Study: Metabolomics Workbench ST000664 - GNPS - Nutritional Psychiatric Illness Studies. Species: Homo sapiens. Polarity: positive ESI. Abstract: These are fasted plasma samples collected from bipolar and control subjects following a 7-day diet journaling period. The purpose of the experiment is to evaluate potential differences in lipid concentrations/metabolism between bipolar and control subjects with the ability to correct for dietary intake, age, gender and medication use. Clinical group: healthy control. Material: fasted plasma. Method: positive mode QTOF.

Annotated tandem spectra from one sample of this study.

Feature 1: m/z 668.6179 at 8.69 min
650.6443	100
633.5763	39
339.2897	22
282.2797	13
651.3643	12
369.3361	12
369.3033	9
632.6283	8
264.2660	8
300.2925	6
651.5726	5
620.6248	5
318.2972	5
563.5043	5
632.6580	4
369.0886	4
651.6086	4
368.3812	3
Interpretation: DG 18:1_20:0, C41H78O5, [M+NH4]+; diacylglycerol by its class-specific fragments.
Peak formulas, by exact mass: m/z 282.2797 C18H36NO+ | m/z 300.2925 C18H38NO2+ | m/z 339.2897 C21H39O3+ | m/z 369.3033 C22H41O4+ | m/z 369.3361 C23H45O3+

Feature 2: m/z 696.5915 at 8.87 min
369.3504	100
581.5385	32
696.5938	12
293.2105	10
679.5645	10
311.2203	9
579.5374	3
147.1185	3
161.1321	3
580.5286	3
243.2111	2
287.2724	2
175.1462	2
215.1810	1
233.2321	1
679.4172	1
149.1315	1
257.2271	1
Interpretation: Composition C45H78NO4+; not identified further. Likely class: Steroids and steroid derivatives. Estimated probability 0.99.
Peak formulas, by exact mass: m/z 293.2105 C18H29O3+ | m/z 311.2203 C18H31O4+ | m/z 369.3504 C27H45+ | m/z 679.5645 C45H75O4+ | m/z 696.5938 C45H78NO4+ precursor

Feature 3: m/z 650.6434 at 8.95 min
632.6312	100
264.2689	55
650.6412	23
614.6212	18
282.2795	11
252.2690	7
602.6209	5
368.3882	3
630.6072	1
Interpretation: Head-group and chain ions give ceramide: Cer 18:1;O2/24:0, C42H83NO3, [M+H]+.
Peak formulas, by exact mass: m/z 252.2690 C17H34N+ | m/z 264.2689 C18H34N+ | m/z 282.2795 C18H36NO+ | m/z 602.6209 C41H80NO+ | m/z 614.6212 C42H80NO+ | m/z 632.6312 C42H82NO2+ | m/z 650.6412 C42H84NO3+ precursor

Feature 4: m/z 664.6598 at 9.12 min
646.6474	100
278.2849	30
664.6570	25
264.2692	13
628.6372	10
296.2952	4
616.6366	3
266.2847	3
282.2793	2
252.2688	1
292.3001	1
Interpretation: C43H86NO3+; most likely C43H85NO3 as [M+H]+. No structure assigned. Likely class: Sphingolipids. Estimated probability 0.99.
Peak formulas, by exact mass: m/z 264.2692 C18H34N+ | m/z 278.2849 C19H36N+ | m/z 296.2952 C19H38NO+ | m/z 628.6372 C43H82NO+ | m/z 646.6474 C43H84NO2+ | m/z 664.6570 C43H86NO3+ precursor

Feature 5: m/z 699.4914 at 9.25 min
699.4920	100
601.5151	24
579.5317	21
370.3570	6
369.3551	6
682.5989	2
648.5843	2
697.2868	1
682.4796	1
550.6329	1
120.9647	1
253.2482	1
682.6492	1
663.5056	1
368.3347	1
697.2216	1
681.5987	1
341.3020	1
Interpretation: C37H73NaO8P+; most likely C37H73O8P as [M+Na]+. No structure assigned. Likely class: Glycerophospholipids. Estimated probability 0.95.
Peak formulas, by exact mass: m/z 369.3551 C27H45+ | m/z 579.5317 C35H72NaO4+ | m/z 601.5151 C37H70NaO4+ | m/z 699.4920 C37H73NaO8P+ precursor

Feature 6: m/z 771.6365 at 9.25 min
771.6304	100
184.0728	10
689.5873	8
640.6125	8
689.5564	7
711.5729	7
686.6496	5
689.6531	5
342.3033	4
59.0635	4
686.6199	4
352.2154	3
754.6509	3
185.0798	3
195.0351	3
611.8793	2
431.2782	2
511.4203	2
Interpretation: Fragments are those of a sphingomyelin. Mass fits SM 39:2;O2, C44H87N2O6P, as [M+H]+.
Peak formulas, by exact mass: m/z 184.0728 C5H15NO4P+ | m/z 686.6199 C41H85NO4P+ | m/z 689.5564 C38H78N2O6P+ | m/z 711.5729 C42H80O6P+ | m/z 771.6304 C44H88N2O6P+ precursor

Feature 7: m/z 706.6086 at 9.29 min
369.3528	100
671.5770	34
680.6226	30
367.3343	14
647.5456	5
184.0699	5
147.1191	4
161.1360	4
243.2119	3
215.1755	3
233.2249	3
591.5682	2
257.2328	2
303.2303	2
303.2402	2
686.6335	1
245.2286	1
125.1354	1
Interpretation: [M+NH4]+ of CE 20:4;O, C47H76O3. Estimated probability 0.91.
Peak formulas, by exact mass: m/z 367.3343 C27H43+ | m/z 369.3528 C27H45+ | m/z 647.5456 C44H71O3+ | m/z 671.5770 C47H75O2+

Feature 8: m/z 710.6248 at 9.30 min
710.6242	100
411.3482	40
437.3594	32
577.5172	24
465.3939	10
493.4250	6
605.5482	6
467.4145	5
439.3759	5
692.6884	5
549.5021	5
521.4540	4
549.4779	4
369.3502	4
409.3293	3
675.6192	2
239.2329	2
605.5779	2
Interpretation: triacylglycerol; TG 40:1; C43H80O6; [M+NH4]+.
Peak formulas, by exact mass: m/z 369.3502 C27H45+ | m/z 409.3293 C25H45O4+ | m/z 411.3482 C25H47O4+ | m/z 439.3759 C27H51O4+ | m/z 465.3939 C29H53O4+ | m/z 493.4250 C31H57O4+ | m/z 521.4540 C33H61O4+ | m/z 549.4779 C34H63NO4+• | m/z 577.5172 C37H69O4+ | m/z 605.5482 C39H73O4+ | m/z 710.6242 C43H84NO6+ precursor

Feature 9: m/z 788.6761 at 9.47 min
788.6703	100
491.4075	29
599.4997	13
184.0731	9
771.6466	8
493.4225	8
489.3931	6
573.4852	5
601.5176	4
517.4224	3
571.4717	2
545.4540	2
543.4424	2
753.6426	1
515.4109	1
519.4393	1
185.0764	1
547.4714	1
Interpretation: Level 3: TG 46:4 | C49H86O6 | [M+NH4]+. Only the total of carbons and double bonds is known.
Peak formulas, by exact mass: m/z 489.3931 C31H53O4+ | m/z 491.4075 C31H55O4+ | m/z 493.4225 C31H57O4+ | m/z 517.4224 C33H57O4+ | m/z 543.4424 C35H59O4+ | m/z 545.4540 C35H61O4+ | m/z 571.4717 C37H63O4+ | m/z 573.4852 C37H65O4+ | m/z 601.5176 C39H69O4+ | m/z 753.6426 C49H85O5+ | m/z 771.6466 C49H87O6+ | m/z 788.6703 C49H90NO6+ precursor

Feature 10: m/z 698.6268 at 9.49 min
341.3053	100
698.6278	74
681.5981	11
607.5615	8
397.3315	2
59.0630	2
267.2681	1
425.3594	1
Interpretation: Composition C42H84NO6+; not identified further. Likely class: Glycerolipids. Estimated probability 0.95.
Peak formulas, by exact mass: m/z 341.3053 C21H41O3+ | m/z 698.6278 C42H84NO6+ precursor

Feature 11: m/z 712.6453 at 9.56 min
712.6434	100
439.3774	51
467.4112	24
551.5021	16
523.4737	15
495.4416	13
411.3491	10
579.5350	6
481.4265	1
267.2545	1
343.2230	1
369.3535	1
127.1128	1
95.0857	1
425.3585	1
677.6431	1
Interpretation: [M+NH4]+ of TG 40:0, C43H82O6 (rule-based lipid annotation). Sum composition; the individual chains are not resolved.
Peak formulas, by exact mass: m/z 411.3491 C25H47O4+ | m/z 439.3774 C27H51O4+ | m/z 467.4112 C29H55O4+ | m/z 495.4416 C31H59O4+ | m/z 523.4737 C33H63O4+ | m/z 551.5021 C35H67O4+ | m/z 579.5350 C37H71O4+ | m/z 712.6434 C43H86NO6+ precursor

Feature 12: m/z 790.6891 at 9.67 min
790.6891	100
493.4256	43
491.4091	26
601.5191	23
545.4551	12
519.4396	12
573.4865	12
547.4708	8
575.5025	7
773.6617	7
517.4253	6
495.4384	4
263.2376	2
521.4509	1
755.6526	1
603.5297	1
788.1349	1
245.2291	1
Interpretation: Level 3: TG 46:3 | C49H88O6 | [M+NH4]+.
Peak formulas, by exact mass: m/z 263.2376 C18H31O+ | m/z 491.4091 C31H55O4+ | m/z 493.4256 C31H57O4+ | m/z 495.4384 C31H59O4+ | m/z 517.4253 C33H57O4+ | m/z 519.4396 C33H59O4+ | m/z 545.4551 C35H61O4+ | m/z 547.4708 C35H63O4+ | m/z 573.4865 C37H65O4+ | m/z 575.5025 C37H67O4+ | m/z 601.5191 C39H69O4+ | m/z 773.6617 C49H89O6+ | m/z 790.6891 C49H92NO6+ precursor

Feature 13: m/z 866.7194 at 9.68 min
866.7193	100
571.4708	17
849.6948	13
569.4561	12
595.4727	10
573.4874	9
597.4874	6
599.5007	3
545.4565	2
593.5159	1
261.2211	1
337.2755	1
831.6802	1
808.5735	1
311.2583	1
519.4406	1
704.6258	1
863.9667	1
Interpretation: [M+NH4]+ of TG 52:7, C55H92O6 (rule-based lipid annotation). Sum composition; the individual chains are not resolved.
Peak formulas, by exact mass: m/z 261.2211 C18H29O+ | m/z 311.2583 C19H35O3+ | m/z 337.2755 C21H37O3+ | m/z 545.4565 C35H61O4+ | m/z 569.4561 C37H61O4+ | m/z 571.4708 C37H63O4+ | m/z 573.4874 C37H65O4+ | m/z 593.5159 C37H69O5+ | m/z 595.4727 C39H63O4+ | m/z 597.4874 C39H65O4+ | m/z 599.5007 C39H67O4+ | m/z 849.6948 C55H93O6+ | m/z 866.7193 C55H96NO6+ precursor

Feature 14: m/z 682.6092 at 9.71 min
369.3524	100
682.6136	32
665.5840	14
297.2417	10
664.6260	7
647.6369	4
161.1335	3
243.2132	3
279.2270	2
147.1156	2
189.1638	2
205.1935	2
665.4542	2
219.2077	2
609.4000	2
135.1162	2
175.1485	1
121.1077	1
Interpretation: [M+NH4]+ of CE 18:2;O, C45H76O3. Estimated probability 0.98.
Peak formulas, by exact mass: m/z 297.2417 C18H33O3+ | m/z 369.3524 C27H45+ | m/z 665.5840 C45H77O3+ | m/z 682.6136 C45H80NO3+ precursor

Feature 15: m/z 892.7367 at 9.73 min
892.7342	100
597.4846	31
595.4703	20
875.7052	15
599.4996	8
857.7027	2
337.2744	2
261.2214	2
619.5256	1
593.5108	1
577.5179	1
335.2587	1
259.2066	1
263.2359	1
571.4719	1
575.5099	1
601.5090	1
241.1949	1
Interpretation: Composition C57H98NO6+; not identified further. Likely class: Glycerolipids. Estimated probability 1.00.
Peak formulas, by exact mass: m/z 261.2214 C18H29O+ | m/z 337.2744 C21H37O3+ | m/z 595.4703 C39H63O4+ | m/z 597.4846 C39H65O4+ | m/z 857.7027 C57H93O5+ | m/z 892.7342 C57H98NO6+ precursor

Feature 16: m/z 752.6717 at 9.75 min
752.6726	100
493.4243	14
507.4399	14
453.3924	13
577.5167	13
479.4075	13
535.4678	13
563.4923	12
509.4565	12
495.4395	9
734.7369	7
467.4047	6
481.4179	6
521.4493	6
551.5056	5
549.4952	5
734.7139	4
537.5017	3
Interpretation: Composition C46H90NO6+; not identified further. Likely class: Glycerolipids. Estimated probability 1.00.
Peak formulas, by exact mass: m/z 453.3924 C28H53O4+ | m/z 479.4075 C30H55O4+ | m/z 493.4243 C31H57O4+ | m/z 495.4395 C31H59O4+ | m/z 507.4399 C32H59O4+ | m/z 509.4565 C32H61O4+ | m/z 551.5056 C35H67O4+ | m/z 563.4923 C35H65NO4+• | m/z 577.5167 C37H69O4+ | m/z 752.6726 C46H90NO6+ precursor

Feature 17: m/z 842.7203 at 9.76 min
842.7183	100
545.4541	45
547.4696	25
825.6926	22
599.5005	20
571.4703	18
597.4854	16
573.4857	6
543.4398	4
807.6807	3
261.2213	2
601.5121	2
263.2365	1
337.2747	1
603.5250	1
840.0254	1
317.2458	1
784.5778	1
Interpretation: triacylglycerol; TG 50:5; C53H92O6; [M+NH4]+.
Peak formulas, by exact mass: m/z 261.2213 C18H29O+ | m/z 543.4398 C35H59O4+ | m/z 545.4541 C35H61O4+ | m/z 547.4696 C35H63O4+ | m/z 571.4703 C37H63O4+ | m/z 573.4857 C37H65O4+ | m/z 597.4854 C39H65O4+ | m/z 599.5005 C39H67O4+ | m/z 825.6926 C53H93O6+ | m/z 842.7183 C53H96NO6+ precursor

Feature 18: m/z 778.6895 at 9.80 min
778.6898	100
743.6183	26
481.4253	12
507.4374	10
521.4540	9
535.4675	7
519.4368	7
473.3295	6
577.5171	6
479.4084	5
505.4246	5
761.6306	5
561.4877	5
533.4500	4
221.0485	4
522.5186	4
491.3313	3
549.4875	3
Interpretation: triacylglycerol; TG 45:2; C48H88O6; [M+NH4]+. Only the total of carbons and double bonds is known.
Peak formulas, by exact mass: m/z 479.4084 C30H55O4+ | m/z 481.4253 C30H57O4+ | m/z 505.4246 C32H57O4+ | m/z 521.4540 C33H61O4+ | m/z 549.4875 C35H65O4+ | m/z 561.4877 C36H65O4+ | m/z 577.5171 C37H69O4+ | m/z 778.6898 C48H92NO6+ precursor

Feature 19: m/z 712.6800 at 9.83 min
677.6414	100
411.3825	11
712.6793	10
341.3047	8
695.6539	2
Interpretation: C44H90NO5+; most likely C44H86O5 as [M+NH4]+. No structure assigned. Likely class: Glycerolipids. Estimated probability 1.00.
Peak formulas, by exact mass: m/z 341.3047 C21H41O3+ | m/z 411.3825 C26H51O3+ | m/z 677.6414 C44H85O4+ | m/z 712.6793 C44H90NO5+ precursor

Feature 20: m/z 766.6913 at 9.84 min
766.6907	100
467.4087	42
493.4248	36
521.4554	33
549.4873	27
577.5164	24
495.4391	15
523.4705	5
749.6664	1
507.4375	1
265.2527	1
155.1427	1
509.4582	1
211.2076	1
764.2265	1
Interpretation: Lipid: TG 44:1 (C47H88O6, [M+NH4]+). Only the total of carbons and double bonds is known.
Peak formulas, by exact mass: m/z 467.4087 C29H55O4+ | m/z 493.4248 C31H57O4+ | m/z 495.4391 C31H59O4+ | m/z 521.4554 C33H61O4+ | m/z 523.4705 C33H63O4+ | m/z 549.4873 C35H65O4+ | m/z 577.5164 C37H69O4+ | m/z 766.6907 C47H92NO6+ precursor
